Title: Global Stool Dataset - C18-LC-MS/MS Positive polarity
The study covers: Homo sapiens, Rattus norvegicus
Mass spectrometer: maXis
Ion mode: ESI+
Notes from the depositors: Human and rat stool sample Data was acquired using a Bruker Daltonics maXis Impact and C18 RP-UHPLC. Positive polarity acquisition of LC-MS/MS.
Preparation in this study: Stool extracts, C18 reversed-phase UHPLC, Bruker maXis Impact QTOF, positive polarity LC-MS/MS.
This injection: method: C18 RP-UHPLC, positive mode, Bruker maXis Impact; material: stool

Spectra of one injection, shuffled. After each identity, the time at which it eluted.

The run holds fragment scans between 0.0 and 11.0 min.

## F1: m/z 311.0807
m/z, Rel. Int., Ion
92.0498, 200, C6H6N+
108.0446, 678, C6H6NO+
154.0612, 234, C6H8N3O2+ loss of C6H7NO2S
156.0116, 364, C6H6NO2S+ loss of C6H9N3O2
156.0771, 999, C6H10N3O2+ loss of C6H5NO2S
157.0492, 108, 
173.0587, 241, 
218.0235, 143, C6H8N3O4S+ loss of C6H7N
245.1028, 182, C12H13N4O2+ loss of H2O2S
311.0817, 170, C12H15N4O4S+ precursor
Assignment: Level 3: C12H14N4O4S | [M+H]+ | Sulfadimethoxine or isomer | COc1cc(NS(=O)(=O)c2ccc(N)cc2)nc(OC)n1 The isomer Sulfadoxine (COc1ncnc(NS(=O)(=O)c2ccc(N)cc2)c1OC) fits about as well. It comes off at 4.3 min.

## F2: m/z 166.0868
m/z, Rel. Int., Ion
84.9599, 198, 
91.0546, 188, C7H7+ loss of C2H5NO2
93.0701, 194, C7H9+ loss of C2H3NO2
96.0538, 132, 
103.0544, 828, C8H7+ loss of CH5NO2
103.0746, 111, 
104.0594, 240, 
114.9468, 113, 
120.0803, 999, C8H10N+ loss of CH2O2
121.0688, 105, 
Assignment: C9H12NO2+; most likely C9H11NO2 as [M+H]+. No structure assigned. (p = 0.96). It comes off at 0.8 min.
Chance of each structure for C9H11NO2 [M+H]+: Phenylalanine, NC(Cc1ccccc1)C(=O)O, p=28% | other, p=72%

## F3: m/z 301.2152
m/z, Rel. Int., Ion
91.0542, 320, C7H7+
105.0713, 182, 
109.1008, 219, C8H13+ loss of C12H16O2
117.0684, 115, 
119.0844, 117, C9H11+ loss of C11H18O2
131.0844, 270, C10H11+ loss of C10H18O2
133.1008, 999, C10H13+ loss of C10H16O2
145.0999, 137, C11H13+ loss of C9H16O2
173.1348, 114, 
199.1510, 186, 
Assignment: Ion formula C20H29O2+; adduct and structure open. Class: Prenol lipids. (p = 0.97). It comes off at 6.3 min.

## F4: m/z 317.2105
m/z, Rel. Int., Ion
131.0837, 323, 
143.0842, 261, C11H11+ loss of C9H18O3
149.0910, 310, 
175.1118, 335, C12H15O+ loss of C8H14O2
187.1120, 999, C13H15O+ loss of C7H14O2
199.1107, 266, C14H15O+ loss of C6H14O2
213.1267, 296, C15H17O+ loss of C5H12O2
215.1413, 325, C15H19O+ loss of C5H10O2
271.2056, 421, C19H27O+ loss of CH2O2
317.2093, 704, C20H29O3+ precursor
Assignment: Ion formula C20H29O3+; adduct and structure open. (p = 1.00). It comes off at 6.6 min.

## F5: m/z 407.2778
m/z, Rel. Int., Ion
119.0862, 463, C9H11+
157.1004, 320, C12H13+
159.1158, 296, C12H15+
173.1346, 414, 
175.1108, 474, C12H15O+
185.1325, 492, C14H17+
189.1306, 300, 
335.2353, 368, C24H31O+ loss of H8O4
353.2451, 999, C24H33O2+ loss of 3 H2O
371.2570, 546, C24H35O3+ loss of 2 H2O
Assignment: Ion formula C24H39O5+; adduct and structure open. (p = 1.00). It comes off at 4.8 min.

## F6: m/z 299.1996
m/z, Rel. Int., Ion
91.0545, 211, C7H7+
119.0867, 118, C9H11+ loss of C11H16O2
131.0839, 192, 
145.1005, 999, C11H13+ loss of C9H14O2
159.1165, 116, C12H15+ loss of C8H12O2
169.0987, 102, 
185.1293, 138, 
197.1342, 186, 
241.1165, 116, 
299.2020, 363, C20H27O2+ precursor
Assignment: Ion formula C20H27O2+; adduct and structure open. (p = 0.92). It comes off at 5.8 min.

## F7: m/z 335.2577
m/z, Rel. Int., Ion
107.0860, 659, C8H11+
109.1007, 542, C8H13+
119.0853, 497, C9H11+
133.1019, 532, C10H13+
147.1170, 999, C11H15+ loss of C10H20O3
149.1329, 606, C11H17+ loss of C10H18O3
159.1173, 851, C12H15+ loss of C9H20O3
161.1337, 863, C12H17+ loss of C9H18O3
255.2085, 567, C19H27+ loss of C2H8O3
281.2250, 534, C21H29+ loss of 3 H2O
Assignment: C21H35O3+; most likely C21H34O3 as [M+H]+. No structure assigned. (p = 0.92). It comes off at 5.4 min.
Chance of each structure for C21H34O3 [M+H]+: 11-Keto-pregnanediol, CC(O)C1CCC2C3CCC4CC(O)CCC4(C)C3C(=O)CC12C, p=30% | CC(=O)C1(O)CCC2C3CCC4CC(O)CCC4(C)C3CCC21C, p=22% | CC(=O)C1CCC2C3CC(O)C4CC(O)CCC4(C)C3CCC12C, p=6% | 3alpha,12alpha-Dihydroxy-5beta-pregnan-20-one, CC(=O)C1CCC2C3CCC4CC(O)CCC4(C)C3CC(O)C12C, p=4% | Lycopersiconol, CC(=O)C1C(O)CC2C3CCC4CC(O)CCC4(C)C3CCC21C, p=3% | other, p=35%

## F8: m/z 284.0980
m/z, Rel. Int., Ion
89.0227, 39, 
90.9481, 40, 
97.0345, 40, 
110.0384, 50, 
135.0302, 150, C5H3N4O+ loss of C5H11NO4
136.0407, 43, 
152.0569, 999, C5H6N5O+ loss of C5H8O4
153.0405, 112, C5H5N4O2+ loss of C5H9NO3
153.0573, 178, 
214.9285, 41, 
Assignment: C10H14N5O5+; most likely C10H13N5O5 as [M+H]+. No structure assigned. (p = 0.91). It comes off at 0.9 min.
Chance of each structure for C10H13N5O5 [M+H]+: Guanosine, Nc1nc2c(ncn2C2OC(CO)C(O)C2O)c(=O)[nH]1, p=11% | Crotonoside, Nc1nc(O)nc2c1ncn2C1OC(CO)C(O)C1O, p=3% | other, p=86%

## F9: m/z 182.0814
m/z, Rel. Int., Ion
84.0809, 149, C5H10N+ loss of C4H2O3
91.0542, 999, C7H7+ loss of C2H5NO3
92.0598, 165, 
95.0502, 192, C6H7O+ loss of C3H5NO2
97.9681, 308, 
107.0487, 440, C7H7O+ loss of C2H5NO2
109.0676, 176, 
119.0495, 740, C8H7O+ loss of CH5NO2
123.0439, 329, C7H7O2+ loss of C2H5NO
136.0749, 404, C8H10NO+ loss of CH2O2
Assignment: Ion formula C9H12NO3+; adduct and structure open. (p = 1.00). It comes off at 0.3 min.
Chance of each structure for C9H11NO3 [M+H]+: Tyrosine, NC(Cc1ccc(O)cc1)C(=O)O, p=28% | 3-Hydroxyphenylalanine, NC(Cc1cccc(O)c1)C(=O)O, p=3% | o-Tyrosine, NC(Cc1ccccc1O)C(=O)O, p=3% | other, p=66%

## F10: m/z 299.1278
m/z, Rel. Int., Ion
103.0572, 84, 
105.0678, 166, 
107.0494, 999, C7H7O+ loss of C11H12O3
131.0523, 122, 
133.0648, 416, C9H9O+ loss of C9H10O3
145.0640, 449, C10H9O+ loss of C8H10O3
155.0875, 83, 
202.0845, 103, 
217.0970, 143, 
245.0916, 150, 
Assignment: Ion formula C18H19O4+; adduct and structure open. (p = 1.00). It comes off at 4.9 min.
Chance of each structure for C18H18O4 [M+H]+: Enterolactone, O=C1OCC(Cc2cccc(O)c2)C1Cc1cccc(O)c1, p=28% | 3,4-bis[(4-hydroxyphenyl)methyl]oxolan-2-one, O=C1OCC(Cc2ccc(O)cc2)C1Cc1ccc(O)cc1, p=3% | other, p=69%

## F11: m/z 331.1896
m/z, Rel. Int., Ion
143.0852, 188, C11H11+ loss of C9H16O4
145.0656, 319, C10H9O+ loss of C10H18O3
159.0813, 687, C11H11O+ loss of C9H16O3
185.0959, 247, C13H13O+ loss of C7H14O3
203.1067, 999, C13H15O2+ loss of C7H12O2
239.1420, 168, C17H19O+ loss of C3H8O3
267.1754, 227, C19H23O+ loss of CH2O2 + H2O
285.1471, 191, C18H21O3+ loss of C2H6O
313.1794, 366, C20H25O3+ loss of H2O
331.1900, 235, C20H27O4+ precursor
Assignment: Ion formula C20H27O4+; adduct and structure open. (p = 1.00). It comes off at 5.1 min.
